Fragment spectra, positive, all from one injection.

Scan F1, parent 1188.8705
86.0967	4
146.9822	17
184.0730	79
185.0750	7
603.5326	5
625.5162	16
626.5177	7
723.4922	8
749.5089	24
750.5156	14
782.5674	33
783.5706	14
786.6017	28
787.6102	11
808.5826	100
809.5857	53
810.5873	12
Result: Unassigned. RT 546 s.

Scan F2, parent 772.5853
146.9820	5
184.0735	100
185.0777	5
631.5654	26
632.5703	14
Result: Composition C43H83NO8P+; not identified further. RT 573 s.
Peaks:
- m/z 631.5654 C41H75O4+

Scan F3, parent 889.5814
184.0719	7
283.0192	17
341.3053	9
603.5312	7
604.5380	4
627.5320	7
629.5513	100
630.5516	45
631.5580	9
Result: C47H86O13P+; most likely C47H85O13P as [M+H]+. No structure assigned. RT 574 s.
Peaks:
- m/z 341.3053 C21H41O3+
- m/z 629.5513 C41H73O4+

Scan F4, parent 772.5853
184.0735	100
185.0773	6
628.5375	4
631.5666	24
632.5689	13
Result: Composition C43H83NO8P+; not identified further. RT 575 s.
Peaks:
- m/z 631.5666 C41H75O4+

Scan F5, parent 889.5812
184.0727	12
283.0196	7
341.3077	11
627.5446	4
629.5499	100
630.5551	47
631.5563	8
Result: C47H86O13P+; most likely C47H85O13P as [M+H]+. No structure assigned. Likely class: Glycerophospholipids. RT 576 s.
Peaks:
- m/z 629.5499 C41H73O4+

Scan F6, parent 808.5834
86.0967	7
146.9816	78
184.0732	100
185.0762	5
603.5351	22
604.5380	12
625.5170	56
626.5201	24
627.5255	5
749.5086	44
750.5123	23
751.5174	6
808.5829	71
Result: Formula C44H84NO8P ([M+Na]+), rings plus double bonds: 4. No structure assigned. RT 601 s.
Peaks:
- m/z 86.0967 C5H12N+
- m/z 603.5351 C39H71O4+
- m/z 749.5086 C41H75NaO8P+
- m/z 808.5829 C44H84NNaO8P+ precursor

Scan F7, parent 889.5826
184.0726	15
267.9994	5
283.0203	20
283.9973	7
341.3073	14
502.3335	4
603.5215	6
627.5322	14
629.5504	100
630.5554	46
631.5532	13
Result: C47H86O13P+; most likely C47H85O13P as [M+H]+. No structure assigned. RT 606 s.
Peaks:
- m/z 629.5504 C41H73O4+

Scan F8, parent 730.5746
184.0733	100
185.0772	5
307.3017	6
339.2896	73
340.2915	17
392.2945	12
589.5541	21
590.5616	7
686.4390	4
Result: Composition C41H81NO7P+; not identified further. RT 618 s.
Peaks:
- m/z 339.2896 C21H39O3+
- m/z 392.2945 C27H38NO+
- m/z 589.5541 C39H73O3+

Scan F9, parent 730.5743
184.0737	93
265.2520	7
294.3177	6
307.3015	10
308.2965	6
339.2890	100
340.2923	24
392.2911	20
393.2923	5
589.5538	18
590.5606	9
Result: Composition C41H81NO7P+; not identified further. RT 621 s.
Peaks:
- m/z 265.2520 C18H33O+
- m/z 339.2890 C21H39O3+
- m/z 392.2911 C24H40O4+•
- m/z 589.5538 C39H73O3+

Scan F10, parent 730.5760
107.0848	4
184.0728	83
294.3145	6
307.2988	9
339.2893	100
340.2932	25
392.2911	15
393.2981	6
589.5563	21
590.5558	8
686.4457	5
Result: Composition C41H81NO7P+; not identified further. RT 623 s.
Peaks:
- m/z 107.0848 C8H11+
- m/z 294.3145 C20H40N+
- m/z 307.2988 C21H39O+
- m/z 339.2893 C21H39O3+
- m/z 392.2911 C24H40O4+•
- m/z 589.5563 C39H73O3+

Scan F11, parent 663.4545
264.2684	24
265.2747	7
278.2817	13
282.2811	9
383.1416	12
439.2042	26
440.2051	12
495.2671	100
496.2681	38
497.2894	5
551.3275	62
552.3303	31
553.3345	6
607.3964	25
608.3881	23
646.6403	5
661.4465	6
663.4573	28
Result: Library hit: Tris(2,4-di-tert-butylphenyl)phosphate; C42H63O4P; [M+H]+; CC(C)(C)c1ccc(OP(=O)(Oc2ccc(C(C)(C)C)cc2C(C)(C)C)Oc2ccc(C(C)(C)C)cc2C(C)(C)C)c(C(C)(C)C)c1. RT 645 s.
Peaks:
- m/z 383.1416 C22H24O4P+
- m/z 439.2042 C26H32O4P+
- m/z 495.2671 C30H40O4P+
- m/z 551.3275 C34H48O4P+
- m/z 663.4573 C42H64O4P+ precursor

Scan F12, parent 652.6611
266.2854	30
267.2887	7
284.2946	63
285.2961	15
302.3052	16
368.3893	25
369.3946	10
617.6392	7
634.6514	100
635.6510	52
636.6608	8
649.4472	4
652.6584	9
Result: Lipid Cer 42:0;O2 (C42H85NO3, [M+H]+), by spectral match. RT 653 s.
Peaks:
- m/z 284.2946 C18H38NO+
- m/z 302.3052 C18H40NO2+
- m/z 368.3893 C24H50NO+
- m/z 634.6514 C42H84NO2+
- m/z 652.6584 C42H86NO3+ precursor

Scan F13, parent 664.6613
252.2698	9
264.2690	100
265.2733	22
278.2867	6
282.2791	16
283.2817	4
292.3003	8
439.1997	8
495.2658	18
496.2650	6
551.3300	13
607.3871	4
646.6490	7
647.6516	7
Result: Fragments are those of a ceramide. Mass fits Cer 18:1;O2/25:0, C43H85NO3, as [M+H]+. RT 667 s.
Peaks:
- m/z 264.2690 C18H34N+
- m/z 282.2791 C18H36NO+
- m/z 292.3003 C20H38N+
- m/z 646.6490 C43H84NO2+

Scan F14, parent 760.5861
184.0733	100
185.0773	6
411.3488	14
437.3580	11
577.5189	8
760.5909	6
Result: Fragments are those of a phosphatidylcholine. Mass fits PC 34:1, C42H82NO8P, as [M+H]+. RT 677 s.
Peaks:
- m/z 411.3488 C28H45NO+•
- m/z 577.5189 C37H69O4+
- m/z 760.5909 C42H83NO8P+ precursor

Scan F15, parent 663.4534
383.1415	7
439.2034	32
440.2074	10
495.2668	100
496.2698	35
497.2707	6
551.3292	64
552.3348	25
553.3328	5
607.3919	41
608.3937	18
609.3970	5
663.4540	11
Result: C42H63O4P, seen as [M+H]+. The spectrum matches Tris(2,4-di-tert-butylphenyl)phosphate, CC(C)(C)c1ccc(OP(=O)(Oc2ccc(C(C)(C)C)cc2C(C)(C)C)Oc2ccc(C(C)(C)C)cc2C(C)(C)C)c(C(C)(C)C)c1 (MSI level 2). RT 711 s.
Peaks:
- m/z 383.1415 C22H24O4P+
- m/z 439.2034 C26H32O4P+
- m/z 495.2668 C30H40O4P+
- m/z 551.3292 C34H48O4P+
- m/z 607.3919 C38H56O4P+
- m/z 663.4540 C42H64O4P+ precursor

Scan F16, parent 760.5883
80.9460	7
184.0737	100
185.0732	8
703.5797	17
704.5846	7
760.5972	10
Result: Fragments are those of a phosphatidylcholine. Mass fits PC 34:1, C42H82NO8P, as [M+H]+. RT 734 s.

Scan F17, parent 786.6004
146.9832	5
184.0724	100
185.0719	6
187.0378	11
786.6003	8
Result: Composition C44H85NO8P+; not identified further. RT 754 s.

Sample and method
Acquired on: maXis
This injection: blank injection
Extract: ethanol
Method: C18 RP-UPLC, Bruker maXis Impact QTOF
Material: food
Title: ONR - Human Diet - QTOF
Keywords: food
